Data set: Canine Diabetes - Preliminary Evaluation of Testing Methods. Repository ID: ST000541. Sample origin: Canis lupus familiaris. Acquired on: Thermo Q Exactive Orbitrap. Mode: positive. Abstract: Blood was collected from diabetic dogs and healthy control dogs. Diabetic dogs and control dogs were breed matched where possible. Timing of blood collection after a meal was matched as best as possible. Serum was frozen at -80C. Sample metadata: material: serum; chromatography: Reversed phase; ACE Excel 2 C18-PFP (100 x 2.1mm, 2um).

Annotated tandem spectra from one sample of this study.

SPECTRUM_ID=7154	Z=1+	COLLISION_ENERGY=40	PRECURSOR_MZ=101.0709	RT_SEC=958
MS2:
(59.0606 285) (C2H7N2+)
(60.0448 1000) (C2H6NO+)
(61.0398 28)
(61.0481 11)
Annotation: Ion formula C4H9N2O+; adduct and structure open.

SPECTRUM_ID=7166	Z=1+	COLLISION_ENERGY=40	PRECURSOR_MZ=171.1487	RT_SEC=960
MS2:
(55.0546 429) (C4H7+)
(69.0699 134) (C5H9+)
(72.0444 1000) (C3H6NO+)
(83.0857 322) (C6H11+)
(89.0707 736) (C3H9N2O+)
(171.1496 611) (precursor)
Annotation: Ion C9H19N2O+, likely [M+H]+ of C9H18N2O; structure open.
Ranked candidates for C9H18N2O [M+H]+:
3-Cyclohexyl-1,1-dimethylurea, CN(C)C(=O)NC1CCCCC1: 0.26
other: 0.74

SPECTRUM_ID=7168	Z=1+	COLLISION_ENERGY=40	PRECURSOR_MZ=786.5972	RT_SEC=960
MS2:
(60.0810 132) (C3H10N+)
(71.0730 59)
(86.0966 592) (C5H12N+)
(87.0995 41)
(98.9840 61) (H4O4P+)
(104.1067 40)
(124.9997 408) (C2H6O4P+)
(184.0733 1000) (C5H15NO4P+)
(185.0771 67)
(186.0774 12)
(786.5945 29) (precursor)
Annotation: Level 3: PC 36:2 | C44H84NO8P | [M+H]+.

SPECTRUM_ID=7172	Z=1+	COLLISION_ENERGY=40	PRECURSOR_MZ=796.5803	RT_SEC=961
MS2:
(60.0811 107) (C3H10N+)
(71.0731 62)
(86.0964 626) (C5H12N+)
(87.0997 14)
(98.9838 55) (H4O4P+)
(104.1071 40) (C5H14NO+)
(124.9997 403) (C2H6O4P+)
(184.0733 1000) (C5H15NO4P+)
(185.0769 46)
(796.5853 31) (precursor)
Annotation: Ion formula C45H83NO8P+; adduct and structure open. Class: Glycerophospholipids.

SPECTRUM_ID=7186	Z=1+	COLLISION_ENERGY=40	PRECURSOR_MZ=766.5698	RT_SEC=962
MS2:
(60.0812 48) (C3H10N+)
(67.0541 50) (C5H7+)
(86.0963 650) (C5H12N+)
(124.9997 415) (C2H6O4P+)
(184.0730 1000) (C5H15NO4P+)
(193.9513 46)
(296.9159 47)
Annotation: Level 3: PC O-36:5 | C44H80NO7P | [M+H]+. Only the total of carbons and double bonds is known.

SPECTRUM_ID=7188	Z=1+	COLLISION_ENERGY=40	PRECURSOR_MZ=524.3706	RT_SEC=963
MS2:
(60.0810 200) (C3H10N+)
(71.0729 111)
(86.0966 863) (C5H12N+)
(104.1068 786) (C5H14NO+)
(124.9997 502) (C2H6O4P+)
(177.0004 122)
(184.0734 1000) (C5H15NO4P+)
(228.1045 125)
(432.8984 130)
(524.3687 181) (precursor)
Annotation: [M+H]+ of LPC 18:0, C26H54NO7P (rule-based lipid annotation). The spectrum gives chain length, not branching or attachment site.

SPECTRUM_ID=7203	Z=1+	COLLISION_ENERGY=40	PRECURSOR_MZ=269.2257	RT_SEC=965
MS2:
(69.0701 313) (C5H9+)
(81.0701 266) (C6H9+)
(93.0699 1000) (C7H9+)
(95.0856 183) (C7H11+)
(105.0699 266) (C8H9+)
(107.0850 170) (C8H11+)
(108.8820 132)
(118.8357 150)
(133.1014 214) (C10H13+)
(156.8949 145)
(212.9718 157)
(269.2260 286) (precursor)
Annotation: Ion formula probably C20H29+.

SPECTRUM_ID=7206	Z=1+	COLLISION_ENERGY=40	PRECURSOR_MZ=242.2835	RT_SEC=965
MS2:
(57.0701 829) (C4H9+)
(71.0856 365) (C5H11+)
(85.1014 163) (C6H13+)
(92.0469 19)
(114.9565 20)
(118.0865 21)
(132.9668 30)
(242.2837 1000) (precursor)
Annotation: Ion formula C16H36N+; adduct and structure open. Class: Organonitrogen compounds.

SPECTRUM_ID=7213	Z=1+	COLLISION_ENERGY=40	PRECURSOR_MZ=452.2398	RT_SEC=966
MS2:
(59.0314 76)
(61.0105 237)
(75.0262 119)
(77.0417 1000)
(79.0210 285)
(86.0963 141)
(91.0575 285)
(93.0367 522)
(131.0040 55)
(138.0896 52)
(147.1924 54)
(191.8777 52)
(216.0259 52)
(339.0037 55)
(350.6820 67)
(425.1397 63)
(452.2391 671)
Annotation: Unknown.

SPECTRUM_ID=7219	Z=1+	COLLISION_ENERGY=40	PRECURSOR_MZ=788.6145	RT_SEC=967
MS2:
(60.0810 105) (C3H10N+)
(71.0731 62)
(86.0966 559) (C5H12N+)
(87.0998 26)
(98.9839 54) (H4O4P+)
(104.1068 36)
(124.9997 376) (C2H6O4P+)
(184.0733 1000) (C5H15NO4P+)
(185.0765 45)
(788.6162 31) (precursor)
Annotation: Level 3: PC 36:1 | C44H86NO8P | [M+H]+.

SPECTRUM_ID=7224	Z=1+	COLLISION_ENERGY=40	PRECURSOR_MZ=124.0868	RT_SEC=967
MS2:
(56.0499 10) (C3H6N+)
(80.0490 6)
(81.0449 6)
(82.0525 5)
(83.0606 177) (C4H7N2+)
(84.0444 32)
(84.0556 6)
(107.0605 33) (C6H7N2+)
(124.0868 1000) (precursor)
Annotation: Ion formula C6H10N3+; adduct and structure open.

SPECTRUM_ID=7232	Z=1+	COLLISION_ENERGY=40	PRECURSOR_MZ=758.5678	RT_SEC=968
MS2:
(60.0810 114) (C3H10N+)
(71.0730 56)
(86.0964 595) (C5H12N+)
(87.0996 12)
(98.9840 54) (H4O4P+)
(104.1067 31)
(124.9997 366) (C2H6O4P+)
(184.0733 1000) (C5H15NO4P+)
(185.0766 23)
(758.5660 28) (precursor)
Annotation: Level 3: PC 34:2 | C42H80NO8P | [M+H]+.

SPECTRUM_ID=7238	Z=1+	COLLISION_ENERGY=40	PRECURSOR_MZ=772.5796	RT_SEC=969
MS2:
(60.0810 54) (C3H10N+)
(71.0729 27)
(86.0966 556) (C5H12N+)
(98.9840 41) (H4O4P+)
(124.9995 383) (C2H6O4P+)
(184.0732 1000) (C5H15NO4P+)
(615.9485 31)
(700.7503 29)
(710.3501 32)
Annotation: Ion formula probably C43H83NO8P+.

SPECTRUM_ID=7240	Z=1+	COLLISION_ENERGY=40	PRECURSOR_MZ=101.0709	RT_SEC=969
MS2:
(59.0607 283) (C2H7N2+)
(60.0447 1000) (C2H6NO+)
(61.0398 19)
(61.0480 12)
Annotation: Ion formula C4H9N2O+; adduct and structure open.

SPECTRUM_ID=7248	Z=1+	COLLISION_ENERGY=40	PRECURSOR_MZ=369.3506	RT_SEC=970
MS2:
(55.0547 316) (C4H7+)
(67.0544 644) (C5H7+)
(69.0700 451) (C5H9+)
(79.0543 288) (C6H7+)
(81.0699 1000) (C6H9+)
(83.0856 331) (C6H11+)
(91.0543 320) (C7H7+)
(93.0700 502) (C7H9+)
(95.0856 846) (C7H11+)
(105.0699 556) (C8H9+)
(107.0855 409) (C8H11+)
(109.1011 660) (C8H13+)
(119.0855 422) (C9H11+)
(133.1013 306) (C10H13+)
(135.1166 406) (C10H15+)
(147.1170 820) (C11H15+)
(161.1323 533) (C12H17+)
(369.3508 682) (precursor)
Annotation: Ion formula C27H45+; adduct and structure open. Class: Steroids and steroid derivatives.

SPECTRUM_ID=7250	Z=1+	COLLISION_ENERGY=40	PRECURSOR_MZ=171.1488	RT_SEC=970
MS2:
(55.0546 501) (C4H7+)
(69.0699 116) (C5H9+)
(72.0444 1000) (C3H6NO+)
(83.0857 489) (C6H11+)
(89.0708 586) (C3H9N2O+)
(110.0825 103)
(158.8807 94)
(171.1487 542) (precursor)
Annotation: Ion C9H19N2O+, likely [M+H]+ of C9H18N2O; structure open.
Ranked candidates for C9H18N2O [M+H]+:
3-Cyclohexyl-1,1-dimethylurea, CN(C)C(=O)NC1CCCCC1: 0.27
other: 0.73

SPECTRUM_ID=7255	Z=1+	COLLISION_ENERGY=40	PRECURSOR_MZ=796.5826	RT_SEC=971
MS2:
(60.0811 110) (C3H10N+)
(71.0729 64)
(86.0964 600) (C5H12N+)
(98.9842 45) (H4O4P+)
(104.1068 38)
(124.9997 402) (C2H6O4P+)
(184.0733 1000) (C5H15NO4P+)
(185.0771 43)
(796.5844 28) (precursor)
Annotation: Ion formula C45H83NO8P+; adduct and structure open. Class: Glycerophospholipids.

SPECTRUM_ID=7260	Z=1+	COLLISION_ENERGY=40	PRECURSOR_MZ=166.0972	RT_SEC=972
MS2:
(66.0341 23)
(83.0603 107) (C4H7N2+)
(84.0440 20)
(84.9597 74)
(85.0390 12)
(92.0827 21)
(102.9126 11)
(105.9994 11)
(107.0605 73) (C6H7N2+)
(124.0869 1000) (C6H10N3+)
(125.0707 71) (C6H9N2O+)
(125.0820 46)
(125.0900 51)
(142.9667 27)
(148.0867 61) (C8H10N3+)
(149.0914 14)
(166.0974 128) (precursor)
Annotation: Ion C8H12N3O+, likely [M+H]+ of C8H11N3O; structure open.

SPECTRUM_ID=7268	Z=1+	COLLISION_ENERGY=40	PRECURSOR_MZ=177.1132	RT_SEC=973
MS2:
(102.0936 536)
(118.0865 646)
(136.0870 645) (C7H10N3+)
(148.0866 830) (C8H10N3+)
(177.1122 1000) (precursor)
Annotation: Ion formula C9H13N4+; adduct and structure open.

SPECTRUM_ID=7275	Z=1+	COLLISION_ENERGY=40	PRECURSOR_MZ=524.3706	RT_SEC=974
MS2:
(56.0716 96)
(60.0812 122) (C3H10N+)
(81.0539 108)
(86.0964 673) (C5H12N+)
(104.1066 829) (C5H14NO+)
(125.0002 214) (C2H6O4P+)
(134.1366 116)
(184.0737 1000) (C5H15NO4P+)
(360.1447 109)
(524.3683 141) (precursor)
Annotation: [M+H]+ of LPC 18:0, C26H54NO7P (rule-based lipid annotation).

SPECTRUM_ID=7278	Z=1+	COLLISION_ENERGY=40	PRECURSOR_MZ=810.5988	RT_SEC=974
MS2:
(60.0810 126) (C3H10N+)
(71.0730 59)
(86.0966 608) (C5H12N+)
(87.0997 23)
(98.9841 54) (H4O4P+)
(104.1068 39)
(124.9996 414) (C2H6O4P+)
(184.0733 1000) (C5H15NO4P+)
(185.0767 31)
(810.6019 36) (precursor)
Annotation: PC 38:4, C46H84NO8P, [M+H]+; phosphatidylcholine by its class-specific fragments.

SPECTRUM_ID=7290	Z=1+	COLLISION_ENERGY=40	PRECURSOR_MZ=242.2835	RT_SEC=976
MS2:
(57.0702 1000) (C4H9+)
(58.0737 21)
(71.0857 380) (C5H11+)
(85.1012 173) (C6H13+)
(99.8821 23)
(242.2847 899) (precursor)
Annotation: Ion formula C16H36N+; adduct and structure open.

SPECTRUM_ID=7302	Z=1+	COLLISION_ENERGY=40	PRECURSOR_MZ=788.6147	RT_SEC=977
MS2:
(60.0810 113) (C3H10N+)
(71.0731 55)
(86.0964 555) (C5H12N+)
(87.0997 23)
(98.9840 52) (H4O4P+)
(104.1068 32)
(124.9997 354) (C2H6O4P+)
(184.0733 1000) (C5H15NO4P+)
(185.0773 42)
(788.6147 44) (precursor)
Annotation: PC 36:1, C44H86NO8P, [M+H]+; phosphatidylcholine by its class-specific fragments.

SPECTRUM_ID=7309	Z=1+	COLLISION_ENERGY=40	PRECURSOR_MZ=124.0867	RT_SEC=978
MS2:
(56.0497 20) (C3H6N+)
(81.0448 10) (C4H5N2+)
(83.0605 183) (C4H7N2+)
(84.0443 24)
(84.0556 8) (C3H6N3+)
(107.0603 34) (C6H7N2+)
(124.0868 1000) (precursor)
Annotation: Ion formula C6H10N3+; adduct and structure open.

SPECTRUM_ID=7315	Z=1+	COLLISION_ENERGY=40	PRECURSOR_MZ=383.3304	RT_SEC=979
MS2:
(67.0545 136) (C5H7+)
(69.0698 110) (C5H9+)
(79.0539 181) (C6H7+)
(81.0699 856) (C6H9+)
(94.9358 130)
(95.0851 155) (C7H11+)
(107.0860 155) (C8H11+)
(109.1014 143) (C8H13+)
(322.6753 150)
(383.3292 1000) (precursor)
Annotation: Ion formula C27H43O+; adduct and structure open. Class: Steroids and steroid derivatives.

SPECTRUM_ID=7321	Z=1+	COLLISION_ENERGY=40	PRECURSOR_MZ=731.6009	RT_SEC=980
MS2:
(54.9280 20)
(60.0810 94) (C3H10N+)
(71.0729 33)
(86.0966 558) (C5H12N+)
(98.9841 28)
(104.1071 40) (C5H14NO+)
(124.9996 324) (C2H6O4P+)
(176.1044 21)
(184.0732 1000) (C5H15NO4P+)
(546.0676 22)
(575.7695 22)
Annotation: Ion formula C41H84N2O6P+; adduct and structure open.

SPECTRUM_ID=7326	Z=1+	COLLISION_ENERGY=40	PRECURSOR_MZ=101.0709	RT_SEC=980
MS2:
(59.0607 280) (C2H7N2+)
(60.0447 1000) (C2H6NO+)
(61.0399 19)
(61.0480 12)
Annotation: Ion formula C4H9N2O+; adduct and structure open.

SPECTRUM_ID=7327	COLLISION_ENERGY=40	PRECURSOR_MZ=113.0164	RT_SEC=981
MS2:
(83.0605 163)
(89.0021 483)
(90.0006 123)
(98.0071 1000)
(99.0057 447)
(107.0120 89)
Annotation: No confident match or formula.

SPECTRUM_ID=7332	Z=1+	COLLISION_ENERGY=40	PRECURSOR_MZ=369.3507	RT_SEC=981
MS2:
(55.0546 248) (C4H7+)
(67.0544 485) (C5H7+)
(69.0700 397) (C5H9+)
(81.0699 1000) (C6H9+)
(83.0857 338) (C6H11+)
(91.0542 284) (C7H7+)
(93.0700 440) (C7H9+)
(95.0856 763) (C7H11+)
(105.0699 568) (C8H9+)
(107.0855 376) (C8H11+)
(109.1014 585) (C8H13+)
(119.0854 336) (C9H11+)
(121.1011 247) (C9H13+)
(133.1014 242) (C10H13+)
(135.1165 406) (C10H15+)
(147.1169 705) (C11H15+)
(161.1323 531) (C12H17+)
(369.3512 703) (precursor)
Annotation: Ion formula C27H45+; adduct and structure open. Class: Steroids and steroid derivatives.
